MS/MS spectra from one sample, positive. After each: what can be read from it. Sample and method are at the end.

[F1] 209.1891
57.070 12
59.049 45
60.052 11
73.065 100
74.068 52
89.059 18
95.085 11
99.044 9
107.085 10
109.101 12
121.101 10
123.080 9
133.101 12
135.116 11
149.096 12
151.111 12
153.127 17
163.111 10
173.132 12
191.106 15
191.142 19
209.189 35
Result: Likely formula C14H24O ([M+H]+, ion C14H25O+). Estimated probability 0.90. Observed at 2058 s.
Peaks:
  209.189 C14H25O+ precursor
  153.127 C10H17O+
  151.111 C10H15O+
  135.116 C10H15+
  123.080 C8H11O+
  121.101 C9H13+
  109.101 C8H13+
  107.085 C8H11+
  95.085 C7H11+
  73.065 C4H9O+
  59.049 C3H7O+
  57.070 C4H9+

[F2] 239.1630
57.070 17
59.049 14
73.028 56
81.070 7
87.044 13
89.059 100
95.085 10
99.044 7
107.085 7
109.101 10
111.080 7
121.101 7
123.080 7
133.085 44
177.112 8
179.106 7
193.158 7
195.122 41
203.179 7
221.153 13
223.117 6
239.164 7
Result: The ion is C14H23O3+. Estimated probability 1.00. Observed at 2059 s.
Peaks:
  239.164 C14H23O3+ precursor
  221.153 C14H21O2+
  193.158 C13H21O+
  179.106 C11H15O2+
  123.080 C8H11O+
  121.101 C9H13+
  111.080 C7H11O+
  109.101 C8H13+
  107.085 C8H11+
  99.044 C5H7O2+
  95.085 C7H11+
  87.044 C4H7O2+
  81.070 C6H9+
  73.028 C3H5O2+
  59.049 C3H7O+
  57.070 C4H9+

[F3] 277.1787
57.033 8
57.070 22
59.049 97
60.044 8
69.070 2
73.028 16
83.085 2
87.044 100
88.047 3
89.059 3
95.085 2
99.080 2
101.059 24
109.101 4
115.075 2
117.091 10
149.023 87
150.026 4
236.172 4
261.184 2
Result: The ion is C17H25O3+. Estimated probability 0.99. Observed at 2058 s.
Peaks:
  149.023 C8H5O3+
  117.091 C6H13O2+
  101.059 C5H9O2+
  87.044 C4H7O2+
  73.028 C3H5O2+
  59.049 C3H7O+
  57.070 C4H9+
  57.033 C3H5O+

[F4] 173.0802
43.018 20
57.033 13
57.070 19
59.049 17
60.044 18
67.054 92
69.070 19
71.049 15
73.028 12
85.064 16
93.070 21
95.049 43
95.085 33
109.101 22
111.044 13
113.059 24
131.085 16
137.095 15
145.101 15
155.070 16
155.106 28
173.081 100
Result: The ion is C8H13O4+. Estimated probability 1.00. Observed at 2058 s.
Peaks:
  173.081 C8H13O4+ precursor
  155.070 C8H11O3+
  113.059 C6H9O2+
  111.044 C6H7O2+
  95.085 C7H11+
  95.049 C6H7O+
  93.070 C7H9+
  85.064 C5H9O+
  73.028 C3H5O2+
  71.049 C4H7O+
  69.070 C5H9+
  67.054 C5H7+
  59.049 C3H7O+
  57.070 C4H9+
  57.033 C3H5O+
  43.018 C2H3O+

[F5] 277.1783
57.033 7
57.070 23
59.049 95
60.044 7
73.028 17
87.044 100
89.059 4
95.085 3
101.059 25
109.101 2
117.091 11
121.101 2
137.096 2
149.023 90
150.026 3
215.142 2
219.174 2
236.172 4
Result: The ion is C17H25O3+. Estimated probability 0.99. Observed at 2060 s.
Peaks:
  149.023 C8H5O3+
  117.091 C6H13O2+
  101.059 C5H9O2+
  87.044 C4H7O2+
  73.028 C3H5O2+
  59.049 C3H7O+
  57.070 C4H9+
  57.033 C3H5O+

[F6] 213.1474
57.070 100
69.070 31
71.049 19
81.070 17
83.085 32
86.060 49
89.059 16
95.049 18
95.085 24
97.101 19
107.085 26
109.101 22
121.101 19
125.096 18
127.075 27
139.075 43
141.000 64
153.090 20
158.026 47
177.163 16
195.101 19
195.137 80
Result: Likely formula C12H20O3 ([M+H]+, ion C12H21O3+). Estimated probability 0.93. Observed at 2059 s.
Peaks:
  195.137 C12H19O2+
  153.090 C9H13O2+
  139.075 C8H11O2+
  127.075 C7H11O2+
  125.096 C8H13O+
  121.101 C9H13+
  109.101 C8H13+
  107.085 C8H11+
  97.101 C7H13+
  95.085 C7H11+
  95.049 C6H7O+
  83.085 C6H11+
  81.070 C6H9+
  71.049 C4H7O+
  69.070 C5H9+
  57.070 C4H9+

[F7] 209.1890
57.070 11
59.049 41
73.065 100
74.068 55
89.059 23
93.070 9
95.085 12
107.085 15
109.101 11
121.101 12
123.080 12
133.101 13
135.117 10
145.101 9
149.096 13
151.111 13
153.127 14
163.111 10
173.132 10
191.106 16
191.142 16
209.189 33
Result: Likely formula C14H24O ([M+H]+, ion C14H25O+). Estimated probability 0.90. Observed at 2060 s.
Peaks:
  209.189 C14H25O+ precursor
  153.127 C10H17O+
  151.111 C10H15O+
  135.117 C10H15+
  123.080 C8H11O+
  121.101 C9H13+
  109.101 C8H13+
  107.085 C8H11+
  95.085 C7H11+
  93.070 C7H9+
  73.065 C4H9O+
  59.049 C3H7O+
  57.070 C4H9+

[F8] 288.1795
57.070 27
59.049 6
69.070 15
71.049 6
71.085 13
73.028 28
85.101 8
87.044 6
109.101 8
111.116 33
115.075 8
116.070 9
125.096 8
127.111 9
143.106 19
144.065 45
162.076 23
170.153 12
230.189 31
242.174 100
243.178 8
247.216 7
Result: Likely formula C14H25NO5 ([M+H]+, ion C14H26NO5+). Estimated probability 0.98. Observed at 2060 s.
Peaks:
  242.174 C13H24NO3+
  170.153 C10H20NO+
  162.076 C6H12NO4+
  144.065 C6H10NO3+
  143.106 C8H15O2+
  127.111 C8H15O+
  125.096 C8H13O+
  116.070 C5H10NO2+
  115.075 C6H11O2+
  111.116 C8H15+
  109.101 C8H13+
  87.044 C4H7O2+
  85.101 C6H13+
  73.028 C3H5O2+
  71.085 C5H11+
  71.049 C4H7O+
  69.070 C5H9+
  59.049 C3H7O+
  57.070 C4H9+

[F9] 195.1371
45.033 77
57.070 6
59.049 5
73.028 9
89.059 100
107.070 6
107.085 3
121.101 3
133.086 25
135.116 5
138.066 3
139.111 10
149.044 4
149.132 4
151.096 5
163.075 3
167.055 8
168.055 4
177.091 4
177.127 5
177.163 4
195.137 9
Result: Likely formula C12H18O2 ([M+H]+, ion C12H19O2+). Estimated probability 0.95. Observed at 2061 s.
Peaks:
  195.137 C12H19O2+ precursor
  177.127 C12H17O+
  139.111 C9H15O+
  135.116 C10H15+
  73.028 C3H5O2+
  59.049 C3H7O+
  57.070 C4H9+
  45.033 C2H5O+

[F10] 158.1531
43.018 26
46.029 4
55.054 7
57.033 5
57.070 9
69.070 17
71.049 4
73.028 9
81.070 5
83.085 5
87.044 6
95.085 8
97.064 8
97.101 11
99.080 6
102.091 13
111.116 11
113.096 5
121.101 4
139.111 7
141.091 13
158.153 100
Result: Likely formula C9H19NO ([M+H]+, ion C9H20NO+). Estimated probability 0.98. Observed at 2059 s.
Peaks:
  158.153 C9H20NO+ precursor
  113.096 C7H13O+
  111.116 C8H15+
  102.091 C5H12NO+
  99.080 C6H11O+
  97.101 C7H13+
  95.085 C7H11+
  83.085 C6H11+
  81.070 C6H9+
  71.049 C4H7O+
  69.070 C5H9+
  57.070 C4H9+
  57.033 C3H5O+
  55.054 C4H7+
  46.029 CH4NO+
  43.018 C2H3O+

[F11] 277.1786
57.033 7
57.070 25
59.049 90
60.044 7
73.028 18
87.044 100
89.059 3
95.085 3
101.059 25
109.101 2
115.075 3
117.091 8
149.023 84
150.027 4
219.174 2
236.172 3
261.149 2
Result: The ion is C17H25O3+. Estimated probability 0.99. Observed at 2061 s.
Peaks:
  149.023 C8H5O3+
  117.091 C6H13O2+
  101.059 C5H9O2+
  87.044 C4H7O2+
  73.028 C3H5O2+
  59.049 C3H7O+
  57.070 C4H9+
  57.033 C3H5O+

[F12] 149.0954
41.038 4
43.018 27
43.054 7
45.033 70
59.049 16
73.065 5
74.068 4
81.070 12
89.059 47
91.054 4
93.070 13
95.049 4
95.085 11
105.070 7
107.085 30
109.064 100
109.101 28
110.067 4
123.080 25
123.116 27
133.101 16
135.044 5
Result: The ion is C10H13O+. Estimated probability 1.00. Observed at 2061 s.
Peaks:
  123.080 C8H11O+
  109.064 C7H9O+
  107.085 C8H11+
  105.070 C8H9+
  95.085 C7H11+
  95.049 C6H7O+
  93.070 C7H9+
  81.070 C6H9+
  73.065 C4H9O+
  59.049 C3H7O+
  45.033 C2H5O+
  43.054 C3H7+
  43.018 C2H3O+

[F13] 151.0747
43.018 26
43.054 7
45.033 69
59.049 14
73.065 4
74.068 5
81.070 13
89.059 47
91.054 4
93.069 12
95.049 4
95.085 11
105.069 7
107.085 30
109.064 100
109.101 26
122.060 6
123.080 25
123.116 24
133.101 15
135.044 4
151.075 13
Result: The ion is C9H11O2+. Estimated probability 1.00. Observed at 2058 s.
Peaks:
  151.075 C9H11O2+ precursor
  123.080 C8H11O+
  109.064 C7H9O+
  107.085 C8H11+
  105.069 C8H9+
  95.085 C7H11+
  95.049 C6H7O+
  93.069 C7H9+
  81.070 C6H9+
  59.049 C3H7O+
  45.033 C2H5O+
  43.054 C3H7+
  43.018 C2H3O+

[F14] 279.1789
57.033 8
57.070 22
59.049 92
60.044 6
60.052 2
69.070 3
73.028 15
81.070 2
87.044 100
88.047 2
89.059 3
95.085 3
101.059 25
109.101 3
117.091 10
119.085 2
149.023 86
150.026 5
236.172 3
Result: The ion is C13H27O6+. Estimated probability 0.91. Observed at 2059 s.
Peaks:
  117.091 C6H13O2+
  101.059 C5H9O2+
  87.044 C4H7O2+
  73.028 C3H5O2+
  59.049 C3H7O+
  57.070 C4H9+
  57.033 C3H5O+

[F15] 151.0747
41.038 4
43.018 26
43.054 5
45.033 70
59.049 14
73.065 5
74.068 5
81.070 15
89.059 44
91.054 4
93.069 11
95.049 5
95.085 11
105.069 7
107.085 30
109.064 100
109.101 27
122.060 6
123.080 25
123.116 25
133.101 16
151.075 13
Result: The ion is C9H11O2+. Estimated probability 1.00. Observed at 2059 s.
Peaks:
  151.075 C9H11O2+ precursor
  123.080 C8H11O+
  109.064 C7H9O+
  107.085 C8H11+
  105.069 C8H9+
  95.085 C7H11+
  95.049 C6H7O+
  93.069 C7H9+
  91.054 C7H7+
  81.070 C6H9+
  59.049 C3H7O+
  45.033 C2H5O+
  43.054 C3H7+
  43.018 C2H3O+

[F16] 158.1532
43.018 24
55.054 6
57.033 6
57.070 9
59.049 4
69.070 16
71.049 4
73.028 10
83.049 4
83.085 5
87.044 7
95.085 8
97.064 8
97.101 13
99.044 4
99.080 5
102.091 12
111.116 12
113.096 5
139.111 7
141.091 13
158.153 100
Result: Likely formula C9H19NO ([M+H]+, ion C9H20NO+). Estimated probability 0.98. Observed at 2058 s.
Peaks:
  158.153 C9H20NO+ precursor
  113.096 C7H13O+
  111.116 C8H15+
  102.091 C5H12NO+
  99.080 C6H11O+
  97.101 C7H13+
  95.085 C7H11+
  83.085 C6H11+
  83.049 C5H7O+
  71.049 C4H7O+
  69.070 C5H9+
  59.049 C3H7O+
  57.070 C4H9+
  57.033 C3H5O+
  55.054 C4H7+
  43.018 C2H3O+

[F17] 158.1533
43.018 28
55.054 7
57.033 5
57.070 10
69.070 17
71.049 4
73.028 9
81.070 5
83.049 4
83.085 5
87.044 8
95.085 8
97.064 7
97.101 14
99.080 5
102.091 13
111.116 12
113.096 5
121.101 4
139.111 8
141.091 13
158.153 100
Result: Likely formula C9H19NO ([M+H]+, ion C9H20NO+). Estimated probability 0.98. Observed at 2061 s.
Peaks:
  158.153 C9H20NO+ precursor
  113.096 C7H13O+
  111.116 C8H15+
  102.091 C5H12NO+
  99.080 C6H11O+
  97.101 C7H13+
  95.085 C7H11+
  83.085 C6H11+
  83.049 C5H7O+
  81.070 C6H9+
  71.049 C4H7O+
  69.070 C5H9+
  57.070 C4H9+
  57.033 C3H5O+
  55.054 C4H7+
  43.018 C2H3O+

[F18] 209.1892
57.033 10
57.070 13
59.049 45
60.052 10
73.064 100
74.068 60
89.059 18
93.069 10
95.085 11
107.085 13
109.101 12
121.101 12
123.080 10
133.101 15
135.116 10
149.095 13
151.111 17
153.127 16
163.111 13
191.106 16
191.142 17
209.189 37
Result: Likely formula C14H24O ([M+H]+, ion C14H25O+). Estimated probability 0.90. Observed at 2059 s.
Peaks:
  209.189 C14H25O+ precursor
  153.127 C10H17O+
  151.111 C10H15O+
  135.116 C10H15+
  123.080 C8H11O+
  121.101 C9H13+
  109.101 C8H13+
  107.085 C8H11+
  95.085 C7H11+
  93.069 C7H9+
  73.064 C4H9O+
  59.049 C3H7O+
  57.070 C4H9+
  57.033 C3H5O+

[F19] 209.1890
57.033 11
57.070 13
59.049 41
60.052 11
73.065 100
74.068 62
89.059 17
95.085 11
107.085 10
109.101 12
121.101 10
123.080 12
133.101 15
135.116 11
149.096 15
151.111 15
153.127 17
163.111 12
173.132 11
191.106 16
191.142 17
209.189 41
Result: Likely formula C14H24O ([M+H]+, ion C14H25O+). Estimated probability 0.90. Observed at 2060 s.
Peaks:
  209.189 C14H25O+ precursor
  153.127 C10H17O+
  151.111 C10H15O+
  135.116 C10H15+
  123.080 C8H11O+
  121.101 C9H13+
  109.101 C8H13+
  107.085 C8H11+
  95.085 C7H11+
  73.065 C4H9O+
  59.049 C3H7O+
  57.070 C4H9+
  57.033 C3H5O+

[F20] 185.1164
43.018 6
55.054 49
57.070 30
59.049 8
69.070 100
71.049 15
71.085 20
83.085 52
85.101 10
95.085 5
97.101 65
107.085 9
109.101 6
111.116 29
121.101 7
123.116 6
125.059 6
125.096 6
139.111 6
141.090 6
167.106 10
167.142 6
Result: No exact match. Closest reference: FA 13:1;O2 ([M+H-H2O]+ 227.1642), shifted by -42.0470 (-C3H6). That gives C10H17O3+. The scaffold is a hypothesis. Observed at 2059 s.
Peaks:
  139.111 C9H15O+
  125.096 C8H13O+
  123.116 C9H15+
  121.101 C9H13+
  111.116 C8H15+
  109.101 C8H13+
  107.085 C8H11+
  97.101 C7H13+
  95.085 C7H11+
  85.101 C6H13+
  83.085 C6H11+
  71.085 C5H11+
  71.049 C4H7O+
  69.070 C5H9+
  57.070 C4H9+
  55.054 C4H7+
  43.018 C2H3O+

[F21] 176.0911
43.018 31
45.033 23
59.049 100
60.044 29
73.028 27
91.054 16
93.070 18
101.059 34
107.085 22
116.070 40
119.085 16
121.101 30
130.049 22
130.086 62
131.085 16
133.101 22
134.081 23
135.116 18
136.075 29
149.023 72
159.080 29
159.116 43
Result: Likely formula C7H13NO4 ([M+H]+, ion C7H14NO4+). Estimated probability 0.96. Observed at 2059 s.
Peaks:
  134.081 C5H12NO3+
  130.086 C6H12NO2+
  130.049 C5H8NO3+
  116.070 C5H10NO2+
  101.059 C5H9O2+
  73.028 C3H5O2+
  60.044 C2H6NO+
  59.049 C3H7O+
  45.033 C2H5O+
  43.018 C2H3O+

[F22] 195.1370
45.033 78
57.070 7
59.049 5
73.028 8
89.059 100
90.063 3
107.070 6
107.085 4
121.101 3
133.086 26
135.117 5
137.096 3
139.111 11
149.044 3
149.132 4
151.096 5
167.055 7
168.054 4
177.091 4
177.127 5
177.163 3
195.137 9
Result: Likely formula C12H18O2 ([M+H]+, ion C12H19O2+). Estimated probability 0.95. Observed at 2060 s.
Peaks:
  195.137 C12H19O2+ precursor
  177.127 C12H17O+
  149.132 C11H17+
  139.111 C9H15O+
  135.117 C10H15+
  73.028 C3H5O2+
  59.049 C3H7O+
  57.070 C4H9+
  45.033 C2H5O+

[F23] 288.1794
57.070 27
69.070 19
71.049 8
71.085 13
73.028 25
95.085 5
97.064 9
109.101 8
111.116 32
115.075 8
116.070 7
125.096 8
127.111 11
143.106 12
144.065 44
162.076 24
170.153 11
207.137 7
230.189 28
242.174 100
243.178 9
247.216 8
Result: Likely formula C14H25NO5 ([M+H]+, ion C14H26NO5+). Estimated probability 0.98. Observed at 2061 s.
Peaks:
  242.174 C13H24NO3+
  207.137 C13H19O2+
  170.153 C10H20NO+
  162.076 C6H12NO4+
  144.065 C6H10NO3+
  143.106 C8H15O2+
  127.111 C8H15O+
  125.096 C8H13O+
  116.070 C5H10NO2+
  115.075 C6H11O2+
  111.116 C8H15+
  109.101 C8H13+
  97.064 C6H9O+
  95.085 C7H11+
  73.028 C3H5O2+
  71.085 C5H11+
  71.049 C4H7O+
  69.070 C5H9+
  57.070 C4H9+

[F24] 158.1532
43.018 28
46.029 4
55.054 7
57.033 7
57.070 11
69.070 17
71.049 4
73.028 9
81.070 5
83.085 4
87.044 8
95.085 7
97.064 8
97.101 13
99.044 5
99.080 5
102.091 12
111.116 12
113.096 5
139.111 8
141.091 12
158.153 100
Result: Likely formula C9H19NO ([M+H]+, ion C9H20NO+). Estimated probability 0.98. Observed at 2060 s.
Peaks:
  158.153 C9H20NO+ precursor
  113.096 C7H13O+
  111.116 C8H15+
  102.091 C5H12NO+
  99.080 C6H11O+
  97.101 C7H13+
  95.085 C7H11+
  83.085 C6H11+
  81.070 C6H9+
  71.049 C4H7O+
  69.070 C5H9+
  57.070 C4H9+
  57.033 C3H5O+
  55.054 C4H7+
  46.029 CH4NO+
  43.018 C2H3O+

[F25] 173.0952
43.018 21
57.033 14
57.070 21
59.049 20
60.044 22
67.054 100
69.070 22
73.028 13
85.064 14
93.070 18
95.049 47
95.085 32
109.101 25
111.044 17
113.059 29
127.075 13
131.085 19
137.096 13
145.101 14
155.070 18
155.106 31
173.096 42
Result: The ion is C12H13O+. Estimated probability 0.97. Observed at 2060 s.
Peaks:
  173.096 C12H13O+ precursor
  145.101 C11H13+
  131.085 C10H11+
  95.049 C6H7O+
  93.070 C7H9+
  85.064 C5H9O+
  69.070 C5H9+
  67.054 C5H7+
  59.049 C3H7O+
  57.070 C4H9+
  57.033 C3H5O+
  43.018 C2H3O+

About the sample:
Organism: Archangium primigenium
Mass spectrometer: Orbitrap Fusion
Method: Orbitrap Fusion
Title: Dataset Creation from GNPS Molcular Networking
